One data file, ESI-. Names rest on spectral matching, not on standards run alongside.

{"Title": "S1", "CollisionEnergy": 30, "ChargeState": "1-", "ParentMz": 303.0834, "peaks": [[58.030, 11.1, "C2H4NO-"], [96.009, 53.6, "C4H2NO2-"], [102.056, 7.4, "C4H8NO2-"], [128.035, 100.0, "C5H6NO3- (*C(CC(=O)O)NC(C)=O)"], [146.046, 19.5, "C5H8NO4- (*NC(CCC(=O)O)C(=O)O)"], [155.046, 14.1, "C6H7N2O3-"], [182.046, 15.9, "C8H8NO4-"], [215.104, 6.0], [226.035, 7.7, "C9H8NO6- (loss of C2H7NO2)"], [243.135, 5.6], [285.073, 48.8, "C11H13N2O7- (loss of H2O)"], [303.083, 4.6, "precursor"]]}
Result: [M-H]- of spaglumic acid (C11H16N2O8); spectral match. C(CC(NC(=O)C(CC(=O)O)NC(C)=O)C(=O)O)C(=O)O. Elutes at 79 s.

{"Title": "S2", "CollisionEnergy": 30, "ChargeState": "1-", "ParentMz": 230.0670, "peaks": [[84.045, 4.2, "C4H6NO-"], [102.056, 4.0, "C4H8NO2-"], [108.045, 5.7, "C6H6NO-"], [115.088, 4.3], [124.040, 5.4, "C6H6NO2-"], [128.035, 100.0, "C5H6NO3-"], [152.035, 15.5, "C7H6NO3- (loss of C2H6O3)"], [168.030, 4.6, "C7H6NO4- (loss of C2H6O2)"], [168.066, 10.8, "C8H10NO3- (loss of CH2O3)"], [170.046, 5.1, "C7H8NO4- (loss of C2H4O2)"], [186.077, 4.4, "C8H12NO4- (loss of CO2)"], [200.057, 6.1, "C8H10NO5- (loss of CH2O)"], [212.056, 8.8, "C9H10NO5- (loss of H2O)"], [230.067, 23.6, "precursor"]]}
Result: Ion formula C9H12NO6-; adduct and structure open. Estimated probability 1.00. Elutes at 79 s.

{"Title": "S3", "CollisionEnergy": 30, "ChargeState": "1-", "ParentMz": 272.0777, "peaks": [[59.014, 6.1, "C2H3O2-"], [69.051, 2.4], [83.014, 5.6, "C4H3O2-"], [84.045, 25.8, "C4H6NO-"], [85.029, 2.6, "C4H5O2-"], [102.056, 2.5, "C4H8NO2-"], [112.040, 5.9, "C5H6NO2-"], [125.024, 5.0, "C6H5O3-"], [128.035, 40.1, "C5H6NO3-"], [136.076, 2.6, "C8H10NO-"], [138.056, 2.5, "C7H8NO2-"], [142.051, 3.1, "C6H8NO3-"], [168.066, 3.2, "C8H10NO3-"], [180.067, 12.3, "C9H10NO3- (loss of C2H4O4)"], [192.066, 2.4, "C10H10NO3- (loss of CH4O4)"], [195.077, 3.9], [198.077, 4.0, "C9H12NO4- (loss of C2H2O3)"], [210.077, 4.6, "C10H12NO4- (loss of CH2O3)"], [212.056, 3.4, "C9H10NO5- (loss of C2H4O2)"], [228.087, 16.7, "C10H14NO5- (loss of CO2)"], [254.066, 18.9, "C11H12NO6- (loss of H2O)"], [272.077, 100.0, "precursor"]]}
Result: Ion formula C11H14NO7-; adduct and structure open. Likely class: Carboxylic acids and derivatives. Estimated probability 1.00. Elutes at 79 s.

{"Title": "S4", "CollisionEnergy": 30, "ChargeState": "1-", "ParentMz": 195.0331, "peaks": [[68.052, 50.0], [72.993, 12.0, "C2HO3-"], [75.009, 100.0, "C2H3O3-"], [80.965, 25.6, "HO3S-"], [84.045, 11.1], [89.007, 45.9, "C3H5OS-"], [151.088, 11.6], [173.165, 8.8], [177.023, 29.3, "C6H9O4S- (loss of H2O)"], [195.033, 99.5, "precursor"]]}
Result: Ion formula C6H11O5S-; adduct and structure open. Estimated probability 0.92. Elutes at 80 s.

{"Title": "S5", "CollisionEnergy": 30, "ChargeState": "1-", "ParentMz": 243.0986, "peaks": [[82.030, 5.8, "C4H4NO-"], [100.040, 5.2, "C4H6NO2-"], [110.025, 40.7, "C5H4NO2-"], [111.020, 4.4, "C4H3N2O2-"], [114.056, 100.0, "C5H8NO2-"], [128.035, 26.7, "C5H6NO3-"], [140.035, 5.1, "C6H6NO3-"], [152.035, 7.9, "C7H6NO3- (loss of C3H9NO2)"], [153.030, 16.2, "C6H5N2O3- (loss of C4H10O2)"], [199.108, 8.6, "C9H15N2O3- (loss of CO2)"], [200.057, 17.4, "C8H10NO5- (loss of C2H5N)"], [225.088, 8.2, "C10H13N2O4- (loss of H2O)"], [243.099, 17.4, "precursor"]]}
Result: Ion formula C10H15N2O5-; adduct and structure open. Estimated probability 1.00. Elutes at 79 s.

{"Title": "S6", "CollisionEnergy": 30, "ChargeState": "1-", "ParentMz": 335.1460, "peaks": [[59.014, 4.7, "C2H3O2-"], [74.025, 23.2, "C2H4NO2-"], [114.092, 30.9, "C6H12NO-"], [115.004, 3.8, "C4H3O4-"], [129.103, 8.5, "C6H13N2O-"], [141.103, 7.2, "C7H13N2O-"], [158.082, 10.9, "C7H12NO3-"], [171.114, 3.9, "C8H15N2O2-"], [173.093, 23.5, "C7H13N2O3-"], [215.104, 89.6, "C9H15N2O4-"], [227.105, 3.6], [245.114, 13.9, "C10H17N2O5- (loss of C3H6O3)"], [307.011, 3.8], [317.136, 12.8, "C13H21N2O7- (loss of H2O)"], [335.146, 100.0, "precursor"]]}
Result: Ion formula C13H23N2O8-; adduct and structure open. Estimated probability 1.00. Elutes at 84 s.

{"Title": "S7", "CollisionEnergy": 30, "ChargeState": "1-", "ParentMz": 360.1411, "peaks": [[71.014, 20.0, "C3H3O2-"], [87.925, 17.2], [88.040, 6.7, "C3H6NO2-"], [89.024, 8.2, "C3H5O3-"], [96.009, 80.3, "C4H2NO2-"], [103.920, 30.1], [104.928, 8.5], [115.003, 50.2, "C4H3O4-"], [123.947, 12.3], [129.103, 38.5, "C6H13N2O-"], [130.088, 8.7, "C6H12NO2-"], [132.030, 40.7, "C4H6NO4-"], [156.959, 8.1], [168.030, 46.0, "C7H6NO4-"], [174.971, 7.0], [186.022, 8.8], [202.964, 7.2], [226.119, 42.7, "C10H16N3O3-"], [246.955, 16.0], [248.023, 6.6], [333.111, 14.2], [342.130, 100.0, "C14H20N3O7- (loss of H2O)"]]}
Result: Ion C14H22N3O8-, likely [M-H]- of C14H23N3O8; structure open. Likely class: Polypeptides. Estimated probability 0.97. Elutes at 88 s.
Chance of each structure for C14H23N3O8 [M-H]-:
  Leu-Asp-Asp, CC(C)CC(N)C(=O)NC(CC(=O)O)C(=O)NC(CC(=O)O)C(=O)O: 0.08
  Ile-Asp-Asp, CCC(C)C(N)C(=O)NC(CC(=O)O)C(=O)NC(CC(=O)O)C(=O)O: 0.04
  something else: 0.88

{"Title": "S8", "CollisionEnergy": 30, "ChargeState": "1-", "ParentMz": 254.0671, "peaks": [[59.014, 2.2, "C2H3O2-"], [69.034, 2.5, "C4H5O-"], [69.973, 2.2], [69.976, 1.9], [84.045, 2.1, "C4H6NO-"], [95.025, 3.2], [124.040, 40.9, "C6H6NO2-"], [125.024, 5.2, "C6H5O3-"], [125.043, 2.2], [128.035, 28.5, "C5H6NO3-"], [152.071, 2.0, "C8H10NO2-"], [168.066, 2.0, "C8H10NO3- (loss of C3H2O3)"], [180.066, 7.6, "C9H10NO3- (loss of C2H2O3)"], [182.082, 7.6, "C9H12NO3- (loss of C2O3)"], [192.066, 5.5, "C10H10NO3- (loss of CH2O3)"], [210.074, 12.3], [224.056, 3.3, "C10H10NO5- (loss of CH2O)"], [236.056, 5.2, "C11H10NO5- (loss of H2O)"], [254.067, 100.0, "precursor"]]}
Result: Ion formula C11H12NO6-; adduct and structure open. Estimated probability 1.00. Elutes at 80 s.

{"Title": "S9", "CollisionEnergy": 30, "ChargeState": "1-", "ParentMz": 222.9918, "peaks": [[71.014, 6.4, "C3H3O2-"], [73.030, 2.4, "C3H5O2-"], [78.986, 2.4, "CH3O2S-"], [79.957, 28.0], [80.965, 36.8, "HO3S-"], [85.029, 7.8, "C4H5O2-"], [87.008, 3.4, "C3H3O3-"], [87.045, 5.9, "C4H7O2-"], [94.029, 3.6], [96.960, 7.5, "HO4S-"], [97.029, 3.4, "C5H5O2-"], [113.024, 5.7, "C5H5O3-"], [115.003, 3.4, "C4H3O4-"], [115.040, 8.4, "C5H7O3-"], [129.019, 2.9, "C5H5O4- (loss of CH2O3S)"], [135.012, 3.2, "C4H7O3S- (loss of C2O4)"], [141.019, 5.8, "C6H5O4- (loss of H2O3S)"], [143.035, 8.8, "C6H7O4- (loss of SO3)"], [178.966, 3.0, "C4H3O6S- (loss of C2H4O)"], [179.082, 3.0], [180.066, 3.0], [222.992, 100.0, "precursor"]]}
Result: Ion C6H7O7S-, likely [M-H]- of C6H8O7S; structure open. Estimated probability 0.98. Elutes at 80 s.

{"Title": "S10", "CollisionEnergy": 30, "ChargeState": "1-", "ParentMz": 383.1221, "peaks": [[72.009, 4.8, "C2H2NO2-"], [93.034, 4.4, "C6H5O-"], [119.050, 6.5, "C8H7O-"], [163.040, 14.2, "C9H7O3-"], [180.066, 100.0, "C9H10NO3-"], [202.049, 31.0, "C9H9NNaO3-"], [220.059, 5.2, "C9H11NNaO4-"], [383.122, 72.9, "precursor"]]}
Result: Ion formula C18H20N2NaO6-; adduct and structure open. Another ion of the same compound would help confirm this. Estimated probability 0.97. Elutes at 82 s.

{"Title": "S11", "CollisionEnergy": 30, "ChargeState": "1-", "ParentMz": 361.1403, "peaks": [[88.040, 4.7, "C3H6NO2-"], [93.034, 4.6, "C6H5O-"], [119.050, 5.5, "C8H7O-"], [128.035, 5.6, "C5H6NO3-"], [155.083, 7.7, "C7H11N2O2-"], [163.040, 14.9, "C9H7O3-"], [180.066, 100.0, "C9H10NO3-"], [185.057, 4.7, "C7H9N2O4-"], [199.072, 24.7, "C8H11N2O4-"], [271.093, 11.1, "C11H15N2O6- (loss of C7H6)"]]}
Result: Ion formula C18H21N2O6-; adduct and structure open. Estimated probability 0.99. Elutes at 81 s.

{"Title": "S12", "CollisionEnergy": 30, "ChargeState": "1-", "ParentMz": 318.1306, "peaks": [[71.014, 13.4, "C3H3O2-"], [74.025, 6.4, "C2H4NO2-"], [88.040, 19.3, "C3H6NO2-"], [115.004, 22.7, "C4H3O4-"], [115.088, 5.3, "C5H11N2O-"], [128.035, 4.7, "C5H6NO3-"], [129.103, 4.2, "C6H13N2O-"], [132.030, 12.1, "C4H6NO4-"], [144.078, 3.6, "C5H10N3O2-"], [154.098, 6.6, "C7H12N3O-"], [172.109, 51.5, "C7H14N3O2-"], [173.093, 7.5, "C7H13N2O3-"], [184.109, 7.2, "C8H14N3O2-"], [200.141, 3.9], [202.120, 30.1, "C8H16N3O3-"], [202.796, 2.9], [203.104, 20.4, "C8H15N2O4-"], [244.131, 3.2], [256.130, 2.7, "C11H18N3O4- (loss of CH2O3)"], [274.141, 11.2, "C11H20N3O5- (loss of CO2)"], [300.118, 5.0], [318.131, 100.0, "precursor"]]}
Result: Ion C12H20N3O7-, likely [M-H]- of C12H21N3O7; structure open. Estimated probability 0.99. Elutes at 83 s.
Chance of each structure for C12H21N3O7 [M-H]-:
  Ser-Val-Asp, CC(C)C(NC(=O)C(N)CO)C(=O)NC(CC(=O)O)C(=O)O: 0.33
  Val-Ser-Asp, CC(C)C(N)C(=O)NC(CO)C(=O)NC(CC(=O)O)C(=O)O: 0.13
  something else: 0.54

{"Title": "S13", "CollisionEnergy": 30, "ChargeState": "1-", "ParentMz": 187.0249, "peaks": [[59.014, 7.5, "C2H3O2-"], [73.040, 5.5], [99.045, 37.1, "C5H7O2- (loss of C2O4)"], [100.077, 4.1], [102.056, 9.5], [115.040, 5.7, "C5H7O3- (loss of C2O3)"], [116.072, 15.9], [125.024, 100.0, "C6H5O3- (loss of CH2O3)"], [125.096, 4.0], [126.092, 4.6], [128.035, 17.8], [130.087, 15.6], [143.035, 11.4, "C6H7O4- (loss of CO2)"], [143.119, 65.9], [144.066, 5.3], [170.046, 11.6], [187.025, 16.9, "precursor"]]}
Result: Ion C7H7O6-, likely [M-H]- of C7H8O6; structure open. Estimated probability 0.95. Elutes at 88 s.

{"Title": "S14", "CollisionEnergy": 30, "ChargeState": "1-", "ParentMz": 216.0514, "peaks": [[73.029, 13.8, "C3H5O2-"], [74.024, 8.4, "C2H4NO2-"], [84.045, 16.3, "C4H6NO-"], [86.025, 100.0, "C3H4NO2-"], [87.009, 9.1, "C3H3O3-"], [87.020, 11.3], [88.040, 15.4, "C3H6NO2-"], [126.056, 12.2, "C6H8NO2- (loss of C2H2O4)"], [127.040, 16.9, "C6H7O3- (loss of C2H3NO3)"], [128.035, 12.4, "C5H6NO3- (loss of C3H4O3)"], [128.072, 18.5, "C6H10NO2- (loss of C2O4)"], [129.103, 9.6], [144.009, 12.9], [154.051, 39.1, "C7H8NO3- (loss of CH2O3)"], [155.035, 13.3, "C7H7O4- (loss of CH3NO2)"], [170.046, 12.4, "C7H8NO4- (loss of CH2O2)"], [172.061, 98.7, "C7H10NO4- (loss of CO2)"], [173.093, 28.9], [187.109, 25.0], [198.041, 23.4, "C8H8NO5- (loss of H2O)"], [198.077, 19.1], [216.051, 44.1, "precursor"]]}
Result: Ion formula C8H10NO6-; adduct and structure open. Likely class: Carboxylic acids and derivatives. Estimated probability 1.00. Elutes at 81 s.

{"Title": "S15", "CollisionEnergy": 30, "ChargeState": "1-", "ParentMz": 205.0354, "peaks": [[87.008, 9.1, "C3H3O3-"], [99.045, 30.4, "C5H7O2-"], [101.024, 24.6, "C4H5O3-"], [115.040, 13.5], [125.024, 100.0, "C6H5O3- (loss of CH4O4)"], [143.035, 21.7, "C6H7O4- (loss of CH2O3)"], [145.014, 47.8], [187.024, 34.5, "C7H7O6- (loss of H2O)"], [205.035, 51.5, "precursor"]]}
Result: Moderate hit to 2-methylcitrate, CC(C(=O)O)C(O)(CC(=O)O)C(=O)O; C7H10O7 as [M-H]-. The formula is firmer than the structure. Elutes at 79 s.

{"Title": "S16", "CollisionEnergy": 30, "ChargeState": "1-", "ParentMz": 147.0663, "peaks": [[57.034, 35.2, "C3H5O- (loss of C3H6O3)"], [59.014, 36.3, "C2H3O2- (loss of C4H8O2)"], [67.055, 30.9, "C5H7- (loss of CH4O4)"], [67.987, 23.1], [67.991, 60.1, "C3O2-•"], [73.030, 13.4, "C3H5O2- (loss of C3H6O2)"], [85.029, 100.0, "C4H5O2- (loss of C2H6O2)"], [87.009, 17.8, "C3H3O3- (loss of C3H8O)"], [87.045, 23.8, "C4H7O2- (loss of C2H4O2)"], [87.925, 15.3], [101.061, 96.6, "C5H9O2- (loss of CH2O2)"], [102.949, 34.0], [103.040, 19.0, "C4H7O3- (loss of C2H4O)"], [129.019, 66.3], [129.056, 77.0, "C6H9O3- (loss of H2O)"], [147.067, 65.9, "precursor"]]}
Result: Ion formula C6H11O4-; adduct and structure open. Estimated probability 1.00. Elutes at 85 s.

{"Title": "S17", "CollisionEnergy": 30, "ChargeState": "1-", "ParentMz": 265.0566, "peaks": [[59.014, 54.9, "C2H3O2-"], [61.988, 57.2], [68.998, 81.5, "C3HO2-"], [71.014, 21.2, "C3H3O2-"], [72.993, 25.4, "C2HO3-"], [73.029, 76.6, "C3H5O2-"], [85.029, 15.3, "C4H5O2-"], [87.009, 100.0, "C3H3O3-"], [89.025, 11.9, "C3H5O3-"], [91.040, 10.2, "C3H7O3-"], [101.024, 73.0, "C4H5O3-"], [111.009, 15.2, "C5H3O3-"], [112.988, 54.3, "C4HO4-"], [129.019, 8.5, "C5H5O4-"], [134.047, 7.4], [161.046, 31.1, "C6H9O5-"], [173.008, 13.8, "C6H5O6- (loss of C3H8O3)"], [180.066, 10.1], [187.025, 11.4, "C7H7O6- (loss of C2H6O3)"], [202.072, 24.6], [205.035, 17.7, "C7H9O7- (loss of C2H4O2)"], [265.057, 14.1, "precursor"]]}
Result: Ion formula C9H13O9-; adduct and structure open. Estimated probability 0.99. Elutes at 81 s.

{"Title": "S18", "CollisionEnergy": 30, "ChargeState": "1-", "ParentMz": 373.1726, "peaks": [[84.045, 4.8, "C4H6NO-"], [96.009, 38.7, "C4H2NO2-"], [98.025, 5.1, "C4H4NO2-"], [102.056, 21.6, "C4H8NO2-"], [113.035, 7.8, "C4H5N2O2-"], [127.052, 5.4, "C5H7N2O2-"], [128.035, 84.3, "C5H6NO3-"], [129.103, 28.7, "C6H13N2O-"], [145.062, 5.8, "C5H9N2O3-"], [145.098, 13.2, "C6H13N2O2-"], [146.046, 46.8, "C5H8NO4-"], [153.030, 5.4, "C6H5N2O3-"], [166.087, 5.7, "C9H12NO2-"], [199.073, 8.9, "C8H11N2O4-"], [224.068, 8.8], [226.120, 28.7, "C10H16N3O3-"], [244.131, 15.2, "C10H18N3O4-"], [329.147, 4.9, "C13H21N4O6- (loss of C2H4O)"], [338.173, 12.9], [355.162, 12.2, "C15H23N4O6- (loss of H2O)"], [355.200, 11.5], [373.172, 100.0, "precursor"]]}
Result: Ion formula C15H25N4O7-; adduct and structure open. Estimated probability 0.99. Elutes at 81 s.

{"Title": "S19", "CollisionEnergy": 30, "ChargeState": "1-", "ParentMz": 323.0983, "peaks": [[87.009, 100.0, "C3H3O3-"], [99.045, 4.7, "C5H7O2-"], [101.024, 6.4, "C4H5O3-"], [128.035, 6.0], [161.045, 7.8, "C6H9O5-"], [235.083, 4.3, "C9H15O7- (loss of C3H4O3)"], [323.099, 29.8, "precursor"]]}
Result: Ion C12H19O10-, likely [M-H]- of C12H20O10; structure open. Estimated probability 0.97. Elutes at 82 s.

{"Title": "S20", "CollisionEnergy": 30, "ChargeState": "1-", "ParentMz": 173.0932, "peaks": [[59.014, 9.4, "C2H3O2-"], [73.029, 3.9, "C3H5O2-"], [73.041, 13.2, "C2H5N2O-"], [85.029, 3.9, "C4H5O2- (loss of C3H8N2O)"], [85.066, 4.2, "C5H9O- (loss of C2H4N2O2)"], [100.077, 5.1, "C5H10NO- (loss of C2H3NO2)"], [111.009, 8.8], [111.045, 6.4, "C6H7O2- (loss of CH6N2O)"], [116.072, 75.7, "C5H10NO2- (loss of C2H3NO)"], [128.072, 4.9, "C6H10NO2- (loss of CH3NO)"], [128.964, 7.9], [129.056, 8.2, "C6H9O3- (loss of CH4N2)"], [129.103, 85.7, "C6H13N2O- (loss of CO2)"], [131.083, 6.4, "C5H11N2O2- (loss of C2H2O)"], [142.981, 3.5], [173.093, 100.0, "precursor"]]}
Result: Ion formula C7H13N2O3-; adduct and structure open. Estimated probability 1.00. Elutes at 87 s.

{"Title": "S21", "CollisionEnergy": 30, "ChargeState": "1-", "ParentMz": 226.0722, "peaks": [[55.066, 12.6], [78.962, 11.6], [80.944, 13.6], [83.050, 14.6, "C5H7O-"], [84.045, 13.9, "C4H6NO-"], [96.009, 44.1, "C4H2NO2-"], [97.030, 14.0, "C5H5O2-"], [98.024, 22.7, "C4H4NO2-"], [108.046, 15.6, "C6H6NO-"], [111.045, 14.6, "C6H7O2-"], [128.035, 43.2, "C5H6NO3- (loss of C5H6O2)"], [139.040, 15.0, "C7H7O3- (loss of C3H5NO2)"], [155.083, 32.6], [164.070, 13.4], [180.067, 20.6, "C9H10NO3- (loss of CH2O2)"], [182.082, 47.6, "C9H12NO3- (loss of CO2)"], [182.103, 12.3], [183.030, 14.5, "C8H7O5- (loss of C2H5N)"], [208.062, 100.0, "C10H10NO4- (loss of H2O)"], [226.072, 43.9, "precursor"]]}
Result: Ion formula C10H12NO5-; adduct and structure open. Estimated probability 0.98. Elutes at 82 s.

{"Title": "S22", "CollisionEnergy": 30, "ChargeState": "1-", "ParentMz": 238.0720, "peaks": [[74.025, 7.4, "C2H4NO2-"], [82.884, 2.7], [94.030, 3.7, "C5H4NO-"], [108.045, 5.3, "C6H6NO-"], [109.040, 2.7], [119.050, 2.8, "C8H7O-"], [122.061, 2.7, "C7H8NO-"], [128.035, 3.1, "C5H6NO3-"], [136.077, 2.8, "C8H10NO-"], [138.056, 23.9, "C7H8NO2-"], [148.076, 2.8, "C9H10NO- (loss of C2H2O4)"], [150.055, 7.3, "C8H8NO2- (loss of C3H4O3)"], [163.040, 7.1, "C9H7O3- (loss of C2H5NO2)"], [165.043, 2.7], [166.087, 3.9, "C9H12NO2- (loss of C2O3)"], [176.071, 7.8, "C10H10NO2- (loss of CH2O3)"], [192.066, 4.0, "C10H10NO3- (loss of CH2O2)"], [194.082, 35.7, "C10H12NO3- (loss of CO2)"], [214.155, 2.7], [238.072, 100.0, "precursor"]]}
Result: Ion formula C11H12NO5-; adduct and structure open. Estimated probability 1.00. Elutes at 84 s.

{"Title": "S23", "CollisionEnergy": 30, "ChargeState": "1-", "ParentMz": 257.0779, "peaks": [[59.014, 6.4, "C2H3O2-"], [71.014, 12.2, "C3H3O2-"], [82.030, 9.7, "C4H4NO-"], [112.040, 6.3, "C5H6NO2-"], [114.056, 7.3, "C5H8NO2-"], [115.004, 10.2, "C4H3O4-"], [124.041, 10.9, "C6H6NO2-"], [125.035, 7.9, "C5H5N2O2-"], [127.051, 15.3, "C5H7N2O2-"], [128.035, 84.4, "C5H6NO3-"], [141.067, 12.6, "C6H9N2O2-"], [145.063, 8.1, "C5H9N2O3-"], [152.072, 7.8, "C8H10NO2-"], [153.067, 9.3, "C7H9N2O2-"], [169.098, 12.2, "C8H13N2O2- (loss of C2O4)"], [195.077, 14.5, "C9H11N2O3- (loss of CH2O3)"], [195.859, 6.5], [197.056, 6.3, "C8H9N2O4- (loss of C2H4O2)"], [213.089, 21.0, "C9H13N2O4- (loss of CO2)"], [213.124, 9.9], [239.067, 37.3, "C10H11N2O5- (loss of H2O)"], [257.078, 100.0, "precursor"]]}
Result: Ion formula C10H13N2O6-; adduct and structure open. Estimated probability 1.00. Elutes at 81 s.

{"Title": "S24", "CollisionEnergy": 30, "ChargeState": "1-", "ParentMz": 230.1147, "peaks": [[58.030, 5.0, "C2H4NO-"], [71.014, 7.8, "C3H3O2-"], [84.045, 6.0, "C4H6NO-"], [98.025, 21.6, "C4H4NO2-"], [101.024, 10.6, "C4H5O3-"], [102.056, 18.2, "C4H8NO2-"], [113.035, 36.6, "C4H5N2O2-"], [115.003, 18.8, "C4H3O4-"], [116.072, 100.0, "C5H10NO2-"], [126.056, 5.5, "C6H8NO2-"], [127.088, 23.1, "C6H11N2O-"], [128.035, 31.8, "C5H6NO3-"], [146.046, 13.7, "C5H8NO4- (loss of C4H8N2)"], [168.067, 16.0, "C8H10NO3- (loss of CH6N2O)"], [169.099, 13.9, "C8H13N2O2- (loss of CH3NO2)"], [186.023, 14.4], [186.077, 13.2, "C8H12NO4- (loss of CH4N2)"], [187.109, 14.2, "C8H15N2O3- (loss of HNCO)"], [196.062, 5.0], [212.056, 17.2], [213.088, 23.1, "C9H13N2O4- (loss of NH3)"], [230.115, 50.2, "precursor"]]}
Result: Ion formula C9H16N3O4-; adduct and structure open. Estimated probability 1.00. Elutes at 85 s.

{"Title": "S25", "CollisionEnergy": 30, "ChargeState": "1-", "ParentMz": 222.0405, "peaks": [[78.986, 8.1], [91.023, 4.4], [108.045, 4.5, "C6H6NO-"], [134.025, 12.0, "C7H4NO2- (loss of C3H4O3)"], [134.061, 4.4, "C8H8NO- (loss of C2O4)"], [135.012, 11.7], [150.056, 52.7, "C8H8NO2- (loss of C2O3)"], [160.040, 76.4, "C9H6NO2- (loss of CH2O3)"], [162.020, 100.0], [178.051, 4.8, "C9H8NO3- (loss of CO2)"], [222.042, 16.6, "precursor"]]}
Result: Ion formula C10H8NO5-; adduct and structure open. Estimated probability 1.00. Elutes at 83 s.

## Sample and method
Mass spectrometer: Thermo Scientific Q Exactive Plus
